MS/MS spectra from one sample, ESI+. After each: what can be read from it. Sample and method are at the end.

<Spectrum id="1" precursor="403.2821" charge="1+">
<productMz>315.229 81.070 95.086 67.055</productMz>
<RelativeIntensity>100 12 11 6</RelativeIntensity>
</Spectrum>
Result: Likely formula C23H40O4 ([M+Na]+, ion C23H40NaO4+). Estimated probability 0.95. RT 526 s.
Annotated peaks: 67.055 C5H7+; 81.070 C6H9+; 95.086 C7H11+; 315.229 C19H32NaO2+ (loss of C4H8O2)

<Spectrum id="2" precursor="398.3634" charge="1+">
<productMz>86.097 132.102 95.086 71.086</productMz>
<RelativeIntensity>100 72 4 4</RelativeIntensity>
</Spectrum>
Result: [M+H]+ of C24H47NO3; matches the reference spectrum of CCCCCCCCCCCCCCCCCC(=O)NC(CC(C)C)C(=O)O. Chain isomers are possible. RT 530 s.
Annotated peaks: 71.086 C5H11+; 86.097 C5H12N+; 95.086 C7H11+; 132.102 C6H14NO2+

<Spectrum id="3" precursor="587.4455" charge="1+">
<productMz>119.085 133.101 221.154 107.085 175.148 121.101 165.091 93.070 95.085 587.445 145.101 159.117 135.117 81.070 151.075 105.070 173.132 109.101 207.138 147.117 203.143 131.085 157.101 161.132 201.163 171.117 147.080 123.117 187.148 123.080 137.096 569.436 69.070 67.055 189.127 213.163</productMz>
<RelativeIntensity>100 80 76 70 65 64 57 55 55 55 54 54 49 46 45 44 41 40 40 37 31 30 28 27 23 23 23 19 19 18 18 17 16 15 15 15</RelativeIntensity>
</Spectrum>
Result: Level 3: related to the [M+H]+ ion of Antheraxanthin, CC(C=CC=C(C)C=CC1=C(C)CC(O)CC1(C)C)=CC=CC=C(C)C=CC=C(C)C=CC12OC1(C)CC(O)CC2(C)C, with +H2 (+2.0157 Da). Likely C40H58O3, observed as [M+H]+. The formula is firmer than the structure. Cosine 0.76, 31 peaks. RT 537 s.
Annotated peaks: 93.070 C7H9+; 95.085 C7H11+; 105.070 C8H9+; 107.085 C8H11+; 109.101 C8H13+; 119.085 C9H11+; 123.080 C8H11O+; 123.117 C9H15+; 131.085 C10H11+; 133.101 C10H13+; 145.101 C11H13+; 147.117 C11H15+; 157.101 C12H13+; 159.117 C12H15+; 161.132 C12H17+; 165.091 C10H13O2+; 171.117 C13H15+; 173.132 C13H17+; 175.148 C13H19+; 187.148 C14H19+; 201.163 C15H21+; 203.143 C14H19O+; 213.163 C16H21+; 221.154 C14H21O2+; 587.445 C40H59O3+ (precursor)

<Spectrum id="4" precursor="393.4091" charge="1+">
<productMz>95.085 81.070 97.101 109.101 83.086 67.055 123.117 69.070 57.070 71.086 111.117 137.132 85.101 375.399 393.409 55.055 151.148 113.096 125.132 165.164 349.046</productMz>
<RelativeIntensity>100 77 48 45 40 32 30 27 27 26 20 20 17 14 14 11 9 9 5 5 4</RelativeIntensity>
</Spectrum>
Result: Tentative composition C27H53O+. Estimated probability 0.71. RT 570 s.
Annotated peaks: 55.055 C4H7+; 57.070 C4H9+; 67.055 C5H7+; 69.070 C5H9+; 71.086 C5H11+; 81.070 C6H9+; 83.086 C6H11+; 85.101 C6H13+; 95.085 C7H11+; 97.101 C7H13+; 109.101 C8H13+; 111.117 C8H15+; 113.096 C7H13O+; 123.117 C9H15+; 125.132 C9H17+; 137.132 C10H17+; 151.148 C11H19+; 165.164 C12H21+; 375.399 C27H51+ (loss of H2O); 393.409 C27H53O+ (precursor)
Structure candidates for C27H52O [M+H]+, most likely first: CCCCCCCCCCCCCCCCCCCCCCCC=CC(C)=O (in silico): 0.08; C=CCC(=O)CCCCCCCCCCCCCCCCCCCCCCC (in silico): 0.03; none of these: 0.89

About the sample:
Source given for the study: environmental samples
Instrument: Q Exactive
Study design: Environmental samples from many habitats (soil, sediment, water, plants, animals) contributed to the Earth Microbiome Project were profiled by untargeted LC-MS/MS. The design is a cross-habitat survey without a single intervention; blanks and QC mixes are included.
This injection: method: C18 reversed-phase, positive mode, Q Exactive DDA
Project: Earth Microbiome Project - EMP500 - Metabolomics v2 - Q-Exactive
